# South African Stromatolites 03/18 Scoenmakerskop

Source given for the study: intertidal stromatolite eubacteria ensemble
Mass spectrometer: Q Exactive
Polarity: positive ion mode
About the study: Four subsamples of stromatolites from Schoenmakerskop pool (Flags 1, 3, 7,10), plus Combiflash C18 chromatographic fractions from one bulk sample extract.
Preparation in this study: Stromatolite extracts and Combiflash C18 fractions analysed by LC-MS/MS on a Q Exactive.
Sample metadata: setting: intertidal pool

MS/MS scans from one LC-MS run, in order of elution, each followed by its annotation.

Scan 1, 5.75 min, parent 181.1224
83.049 313 C5H7O+ loss of C6H10O
95.049 98 C6H7O+ loss of C5H10O
97.065 179 C6H9O+ loss of C5H8O
107.086 45 C8H11+ loss of C3H6O2
111.969 45
116.972 41
121.101 98 C9H13+ loss of C2H4O2
123.081 52 C8H11O+ loss of C3H6O
125.060 899 C7H9O2+ loss of C4H8
135.117 39
140.068 104
145.101 71 C11H13+ loss of 2 H2O
163.112 999 C11H15O+ loss of H2O
181.122 425 C11H17O2+ (precursor)
Interpretation: The ion is C11H17O2+. Confidence 1.00.

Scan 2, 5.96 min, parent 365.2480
93.070 464 C7H9+
105.070 710 C8H9+
119.086 999 C9H11+
121.101 533 C9H13+
131.086 510 C10H11+
133.101 528 C10H13+
143.086 539 C11H11+
145.101 491 C11H13+
157.101 836 C12H13+
161.096 667 C11H13O+
171.117 430 C13H15+
183.117 420 C14H15+
207.117 472 C16H15+
249.164 588 C19H21+
Interpretation: The ion is C25H33O2+. Confidence 1.00.

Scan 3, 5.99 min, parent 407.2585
81.070 339 C6H9+
93.070 565 C7H9+
95.049 627 C6H7O+
105.070 451 C8H9+
119.086 477 C9H11+
121.101 999 C9H13+
135.081 335 C9H11O+
145.101 633 C11H13+
149.096 408 C10H13O+
157.101 378 C12H13+
159.081 343 C11H11O+
159.117 446 C12H15+
167.107 941 C10H15O2+
233.154 518 C15H21O2+
Interpretation: The ion is C27H35O3+. Likely class: Prenol lipids. Confidence 0.99.

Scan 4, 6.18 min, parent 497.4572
81.070 682 C6H9+
83.086 228 C6H11+
93.070 215 C7H9+
95.086 999 C7H11+
97.101 271 C7H13+
107.086 266 C8H11+
109.101 623 C8H13+
121.101 562 C9H13+
123.117 244 C9H15+
135.117 505 C10H15+
149.133 184 C11H17+
425.416 171 C31H53+ loss of H8O4
443.425 825 C31H55O+ loss of 3 H2O
461.435 581 C31H57O2+ loss of 2 H2O
Interpretation: The ion is C31H61O4+. Confidence 0.99.

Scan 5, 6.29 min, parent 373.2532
81.070 223 C6H9+
95.086 196 C7H11+
105.070 359 C8H9+
119.085 310 C9H11+
133.101 171 C10H13+
157.101 197 C12H13+
195.117 192 C15H15+
207.117 210 C16H15+
221.133 175 C17H17+
235.148 164 C18H19+
249.165 173 C19H21+
263.179 177 C20H23+
289.196 167 C22H25+ loss of C5H8O
373.252 999 C27H33O+ (precursor)
Interpretation: Best ion formula, uncertain: C27H33O+. Confidence 0.63.

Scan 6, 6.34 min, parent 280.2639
81.070 618 C6H9+
83.086 488 C6H11+
95.086 893 C7H11+
97.101 353 C7H13+
109.101 695 C8H13+
121.101 285 C9H13+
123.117 431 C9H15+
133.101 316 C10H13+
147.117 286 C11H15+
149.133 212 C11H17+
161.133 276
245.226 564 C18H29+ loss of H2O + NH3
263.237 999 C18H31O+ loss of NH3
280.264 716 C18H34NO+ (precursor)
Interpretation: The ion is C18H34NO+. Likely class: Fatty Acyls. Confidence 0.99.

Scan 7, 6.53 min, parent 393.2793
81.070 518 C6H9+
93.070 743 C7H9+
95.049 531 C6H7O+
95.086 581 C7H11+
105.070 707 C8H9+
107.086 674 C8H11+
119.086 932 C9H11+
121.101 430 C9H13+
131.086 441 C10H11+
133.101 530 C10H13+
145.101 999 C11H13+
157.101 760 C12H13+
159.117 685 C12H15+
173.133 429 C13H17+
Interpretation: Likely formula C27H36O2 ([M+H]+, ion C27H37O2+). Likely class: Prenol lipids. Confidence 0.75.
Ranked candidates for C27H36O2 [M+H]+: 3-hydroxy-10'-apo-alpha-carotenal, CC(C=CC=O)=CC=CC=C(C)C=CC=C(C)C=CC1C(C)=CC(O)CC1(C)C, p=34% | something else, p=66%

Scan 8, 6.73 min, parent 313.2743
81.070 155 C6H9+
83.086 174 C6H11+
85.101 230 C6H13+
95.086 290 C7H11+
97.101 120 C7H13+
103.076 53 C5H11O2+
109.101 137 C8H13+
123.117 63 C9H15+
192.911 39
239.238 42 C16H31O+ loss of C3H6O2
248.902 59
257.248 77 C16H33O2+ loss of C3H4O
266.911 42
313.275 999 C19H37O3+ (precursor)
Interpretation: The ion is C19H37O3+. Likely class: Glycerolipids. Confidence 1.00.

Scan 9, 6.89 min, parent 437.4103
81.070 130 C6H9+
83.086 18
84.081 670 C5H10N+
95.086 49 C7H11+
109.101 22
112.076 27 C6H10NO+
123.117 496 C9H15+
140.143 46 C9H18N+
336.326 19
364.322 211 C23H42NO2+ loss of C4H11N
420.381 30
437.410 999 C27H53N2O2+ (precursor)
Interpretation: Likely formula C27H52N2O2 ([M+H]+, ion C27H53N2O2+). Confidence 0.87.
Ranked candidates for C27H52N2O2 [M+H]+: CCCCCCCCCCCCCCCCC(=O)C(=O)NC1CC(C)(C)NC(C)(C)C1 (in silico), p=13% | CCCCCCC(O)CC=CCCCCCCCC(=O)NC1CC(C)(C)NC(C)(C)C1 (in silico), p=7% | something else, p=80%

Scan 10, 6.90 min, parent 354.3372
81.070 568 C6H9+
83.086 829 C6H11+
95.086 563 C7H11+
97.101 999 C7H13+
109.101 363 C8H13+
111.117 625 C8H15+
121.101 202 C9H13+
123.117 290 C9H15+
125.133 220 C9H17+
135.117 176 C10H15+
141.127 264 C9H17O+
319.300 428 C22H39O+ loss of H2O + NH3
337.311 182 C22H41O2+ loss of NH3
354.337 395 C22H44NO2+ (precursor)
Interpretation: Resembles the [M+H]+ spectrum of a known compound (NCCCCCCCCCCCCCCCC(=O)C1CCCCC1, m/z 338.3417); the precursor differs by +O. Ion C22H44NO2+, neutral C22H43NO2. The scaffold is a hypothesis.

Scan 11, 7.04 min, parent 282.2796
81.070 246 C6H9+
83.086 319 C6H11+
95.086 210 C7H11+
97.101 337 C7H13+
109.101 143 C8H13+
111.081 129 C7H11O+
111.117 149 C8H15+
114.091 155 C6H12NO+
121.101 206 C9H13+
135.117 283 C10H15+
149.133 149 C11H17+
247.242 303 C18H31+ loss of H2O + NH3
265.253 289 C18H33O+ loss of NH3
282.279 999 C18H36NO+ (precursor)
Interpretation: [M+H]+ of FA 18:1 amide, C18H35NO; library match, given at the level the spectrum supports. Belongs to fatty acid amide.

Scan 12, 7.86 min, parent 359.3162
81.070 441 C6H9+
83.086 254 C6H11+
85.101 486 C6H13+
95.086 660 C7H11+
97.101 393 C7H13+
99.117 42 C7H15+
109.101 430 C8H13+
111.117 181 C8H15+
123.117 196 C9H15+
137.133 98 C10H17+
151.148 52 C11H19+
267.267 123 C18H35O+ loss of C3H8O3
285.280 86 C18H37O2+ loss of C3H6O2
341.305 999 C21H41O3+ loss of H2O
Interpretation: C21H42O4, [M+H]+: MG 18:0 or an isomer (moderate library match). Branching and the place of the chain on the backbone are not determined. Belongs to monoacylglycerol.

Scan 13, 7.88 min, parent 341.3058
81.070 97 C6H9+
83.086 85 C6H11+
85.101 208 C6H13+
89.059 30
95.086 167 C7H11+
97.101 107 C7H13+
103.076 25 C5H11O2+
109.101 118 C8H13+
111.117 45 C8H15+
121.101 27 C9H13+
123.117 60 C9H15+
137.133 31 C10H17+
285.279 42 C18H37O2+ loss of C3H4O
341.305 999 C21H41O3+ (precursor)
Interpretation: The ion is C21H41O3+. Likely class: Glycerolipids. Confidence 1.00.

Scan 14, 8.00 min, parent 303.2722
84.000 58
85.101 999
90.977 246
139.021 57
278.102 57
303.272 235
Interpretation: Unknown.

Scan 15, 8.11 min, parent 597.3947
107.086 312 C8H11+
109.101 218 C8H13+
119.086 436 C9H11+
121.101 133 C9H13+
133.101 160 C10H13+
135.081 166 C9H11O+
145.101 211 C11H13+
147.117 999 C11H15+
157.101 177 C12H13+
159.117 159 C12H15+
171.117 138 C13H15+
173.133 326 C13H17+
197.132 132 C15H17+
201.128 146 C14H17O+
Interpretation: The ion is C40H53O4+. Likely class: Prenol lipids. Confidence 1.00.

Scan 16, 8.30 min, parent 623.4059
175.032 20
185.869 21
283.167 21 C17H24NaO2+
335.197 24
425.264 60
467.293 43
517.328 172 C32H46NaO4+
531.343 140 C33H48NaO4+ loss of C7H8
545.255 47
577.188 25
623.406 999 C40H56NaO4+ (precursor)
Interpretation: Likely formula C40H56O4 ([M+Na]+, ion C40H56NaO4+). Likely class: Prenol lipids. Confidence 0.90.
Ranked candidates for C40H56O4 [M+Na]+: violaxanthin, CC(C=CC=C(C)C=CC12OC1(C)CC(O)CC2(C)C)=CC=CC=C(C)C=CC=C(C)C=CC12OC1(C)CC(O)CC2(C)C, p=6% | capsorubin, CC(C=CC=C(C)C=CC(=O)C1(C)CC(O)CC1(C)C)=CC=CC=C(C)C=CC=C(C)C=CC(=O)C1(C)CC(O)CC1(C)C, p=5% | 9'-cis-neoxanthin, CC(C=C=C1C(C)(C)CC(O)CC1(C)O)=CC=CC(C)=CC=CC=C(C)C=CC=C(C)C=CC12OC1(C)CC(O)CC2(C)C, p=4% | something else, p=85%

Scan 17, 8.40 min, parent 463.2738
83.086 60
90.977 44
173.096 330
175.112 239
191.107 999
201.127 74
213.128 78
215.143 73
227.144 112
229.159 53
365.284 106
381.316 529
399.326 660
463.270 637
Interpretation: Unknown.

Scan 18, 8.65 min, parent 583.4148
93.070 254 C7H9+
95.086 277 C7H11+
105.070 254 C8H9+
107.086 493 C8H11+
109.101 441 C8H13+
119.086 768 C9H11+
121.101 255 C9H13+
133.101 437 C10H13+
135.117 285 C10H15+
145.101 436 C11H13+
147.117 999 C11H15+
157.101 278 C12H13+
159.117 313 C12H15+
173.133 427 C13H17+
Interpretation: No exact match. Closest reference: Astaxanthin, CC(C=CC=C(C)C=CC1C(C)C(=O)C(=O)CC1(C)C)=CC=CC=C(C)C=CC=C(C)C=CC1C(C)C(=O)C(=O)CC1(C)C ([M+H]+ 597.3938), shifted by -13.9793 (+H2 -O). Formula C40H54O3, [M+H]+. Suggests a carbonyl reduced to CH2. The scaffold is a hypothesis.

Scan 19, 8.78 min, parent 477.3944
81.070 145 C6H9+
85.101 224 C6H13+
95.086 167 C7H11+
97.101 184 C7H13+
123.081 160 C8H11O+
125.060 208 C7H9O2+
127.075 493 C7H11O2+
139.076 854 C8H11O2+
191.107 231 C12H15O2+
301.288 151 C22H37+
319.301 159 C22H39O+
417.372 342 C28H49O2+ loss of C2H4O2
445.368 999 C29H49O3+ loss of CH4O
477.390 418 C30H53O4+ (precursor)
Interpretation: The ion is C30H53O4+. Confidence 0.99.

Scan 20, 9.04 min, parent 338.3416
81.070 244 C6H9+
83.086 445 C6H11+
95.086 338 C7H11+
97.101 416 C7H13+
100.076 169 C5H10NO+
109.101 207 C8H13+
111.081 135 C7H11O+
111.117 203 C8H15+
121.101 220 C9H13+
135.117 212 C10H15+
149.133 212 C11H17+
303.305 282 C22H39+ loss of H2O + NH3
321.316 334 C22H41O+ loss of NH3
338.342 999 C22H44NO+ (precursor)
Interpretation: The ion is C22H44NO+. Likely class: Fatty Acyls. May be an in-source fragment. Confidence 1.00.

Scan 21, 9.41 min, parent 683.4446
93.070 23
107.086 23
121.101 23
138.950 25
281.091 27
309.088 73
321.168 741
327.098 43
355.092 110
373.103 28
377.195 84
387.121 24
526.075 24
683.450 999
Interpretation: Unknown.

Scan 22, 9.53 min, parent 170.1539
111.117 212 C8H15+ loss of C2H5NO
128.143 999 C8H18N+ loss of C2H2O
170.154 814 C10H20NO+ (precursor)
Interpretation: Likely formula C10H19NO ([M+H]+, ion C10H20NO+). Confidence 0.90.
Ranked candidates for C10H19NO [M+H]+: N-oct-7-enylacetamide, C=CCCCCCCNC(C)=O, p=30% | something else, p=70%

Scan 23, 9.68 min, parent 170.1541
111.117 188 C8H15+ loss of C2H5NO
128.143 999 C8H18N+ loss of C2H2O
170.154 807 C10H20NO+ (precursor)
Interpretation: Likely formula C10H19NO ([M+H]+, ion C10H20NO+). Confidence 0.92.

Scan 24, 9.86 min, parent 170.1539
111.117 215 C8H15+ loss of C2H5NO
128.143 999 C8H18N+ loss of C2H2O
170.154 798 C10H20NO+ (precursor)
Interpretation: Likely formula C10H19NO ([M+H]+, ion C10H20NO+). Confidence 0.92.

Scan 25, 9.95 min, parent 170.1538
111.117 180 C8H15+ loss of C2H5NO
128.143 999 C8H18N+ loss of C2H2O
170.154 778 C10H20NO+ (precursor)
Interpretation: Likely formula C10H19NO ([M+H]+, ion C10H20NO+). Confidence 0.90.
Ranked candidates for C10H19NO [M+H]+: N-oct-7-enylacetamide, C=CCCCCCCNC(C)=O, p=30% | something else, p=70%

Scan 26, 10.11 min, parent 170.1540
111.117 187 C8H15+ loss of C2H5NO
128.143 999 C8H18N+ loss of C2H2O
170.154 787 C10H20NO+ (precursor)
Interpretation: Likely formula C10H19NO ([M+H]+, ion C10H20NO+). Confidence 0.94.

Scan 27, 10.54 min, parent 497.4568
81.070 834 C6H9+
83.086 263 C6H11+
93.070 231 C7H9+
95.086 999 C7H11+
97.101 254 C7H13+
107.086 192 C8H11+
109.101 718 C8H13+
121.101 678 C9H13+
123.117 277 C9H15+
135.117 435 C10H15+
425.414 170 C31H53+ loss of H8O4
443.426 925 C31H55O+ loss of 3 H2O
461.436 781 C31H57O2+ loss of 2 H2O
479.443 309
Interpretation: The ion is C31H61O4+. Confidence 0.99.

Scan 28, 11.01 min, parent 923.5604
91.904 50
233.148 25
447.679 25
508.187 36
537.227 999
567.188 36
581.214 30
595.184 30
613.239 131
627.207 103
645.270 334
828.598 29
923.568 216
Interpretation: No annotation.

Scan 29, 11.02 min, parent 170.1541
111.117 220 C8H15+ loss of C2H5NO
128.143 999 C8H18N+ loss of C2H2O
170.154 799 C10H20NO+ (precursor)
Interpretation: Likely formula C10H19NO ([M+H]+, ion C10H20NO+). Confidence 0.90.
Ranked candidates for C10H19NO [M+H]+: N-oct-7-enylacetamide, C=CCCCCCCNC(C)=O, p=30% | something else, p=70%

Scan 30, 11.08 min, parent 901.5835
459.219 47
485.234 147
486.205 40
503.244 125
515.244 198
531.240 686 C33H31N4O3+
549.247 53
559.235 310 C34H31N4O4+
563.266 641 C34H35N4O4+
591.261 999 C35H35N4O5+
622.279 100 C36H38N4O6+•
623.286 564 C36H39N4O6+
869.555 47 C55H73N4O5+ loss of CH4O
901.580 116 C56H77N4O6+ (precursor)
Interpretation: Likely formula C56H76N4O6 ([M+H]+, ion C56H77N4O6+). Likely class: Tetrapyrroles and derivatives. Confidence 0.94.
